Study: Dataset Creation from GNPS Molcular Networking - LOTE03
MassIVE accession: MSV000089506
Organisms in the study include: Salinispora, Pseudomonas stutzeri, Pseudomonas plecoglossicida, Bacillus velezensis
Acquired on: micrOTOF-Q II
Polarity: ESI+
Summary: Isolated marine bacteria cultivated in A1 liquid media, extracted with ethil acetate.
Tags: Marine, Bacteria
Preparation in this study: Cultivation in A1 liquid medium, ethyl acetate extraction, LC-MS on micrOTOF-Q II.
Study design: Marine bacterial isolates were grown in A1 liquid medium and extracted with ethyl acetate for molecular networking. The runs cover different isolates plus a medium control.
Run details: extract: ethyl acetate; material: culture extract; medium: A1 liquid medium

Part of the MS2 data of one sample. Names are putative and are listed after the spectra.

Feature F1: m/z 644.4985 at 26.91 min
627.4753: 100 C36H64N2NaO5+
459.2736: 45
628.4685: 38 C35H63N3NaO5+
301.2730: 30 C18H37O3+
371.2332: 26 C20H32N2NaO3+
413.2936: 16
629.4869: 13
509.4568: 13
302.2635: 12
372.2363: 12
583.4304: 10 C35H60NaO5+
309.1778: 10 C14H26N2NaO4+
641.4051: 10
631.4313: 10
133.0873: 9
411.3543: 9 C22H48N2NaO3+
414.2760: 9 C22H37N3NaO3+
415.3133: 8 C20H44N2NaO5+
Feature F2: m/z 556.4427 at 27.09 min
539.4174: 100 C28H59O9+
556.4387: 46 precursor
540.4139: 37 C27H58NO9+
371.2279: 31 C16H35O9+
301.2676: 24
309.1891: 13
541.4173: 10
327.1997: 10 C14H31O8+
495.3861: 9
133.0807: 7
553.3337: 6
403.2329: 5
372.2247: 5 C15H34NO9+
407.3525: 5 C26H47O3+
451.3618: 5 C24H51O7+
283.1695: 5
302.2764: 5
293.2212: 4
Feature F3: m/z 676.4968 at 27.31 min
535.4695: 100 C34H63O4+
536.4734: 42
537.4707: 10
294.2826: 3
95.0767: 2
Feature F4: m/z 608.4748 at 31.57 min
309.2785: 100 C20H37O2+
310.2838: 22
591.4450: 13 C32H63O9+
608.4693: 7 precursor
355.0700: 6
592.4445: 5 C31H62NO9+
311.2873: 3
Feature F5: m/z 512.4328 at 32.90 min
271.1539: 100 C14H23O5+
383.2784: 50 C22H39O5+
272.1579: 16
384.2828: 11
121.0649: 6 C8H9O+
Feature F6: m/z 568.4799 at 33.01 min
551.4514: 100 C30H63O8+
327.1997: 49 C14H31O8+
552.4511: 36 C29H62NO8+
568.4741: 27 precursor
313.3134: 19
357.3379: 17
328.2054: 7
463.3943: 7
553.4588: 6
283.1764: 5 C12H27O7+
314.3135: 5
133.0828: 5
507.4337: 4
358.3447: 3
371.2246: 3
554.4575: 3
309.1862: 2
269.2972: 2

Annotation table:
F1 (644.4985): Formula C36H67N3O5 ([M+Na]+), rings plus double bonds: 5. No structure assigned.
F2 (556.4427): Composition C28H62NO9+; not identified further. Class: Organooxygen compounds.
F3 (676.4968): C36H71NO8P+; most likely C36H70NO8P as [M+H]+. No structure assigned.
F4 (608.4748): C32H66NO9+; most likely C32H62O9 as [M+NH4]+. No structure assigned. Class: Fatty Acyls.
Ranked candidates for C32H62O9 [M+NH4]+: CCCCCCCCC=CCCCCCCCC(=O)OCCOCCOCCOCCOCCOCCOCCO (in silico): 0.17; other: 0.83
F5 (512.4328): C30H58NO5+; most likely C30H54O5 as [M+NH4]+. No structure assigned. Class: Benzene and substituted derivatives.
Ranked candidates for C30H54O5 [M+NH4]+: CCCCCCCCOCCOCCOCCOCCOc1ccc(C(C)(C)CC(C)(C)C)cc1 (in silico): 0.13; other: 0.87
F6 (568.4799): Composition C30H66NO8+; not identified further. Class: Organooxygen compounds.
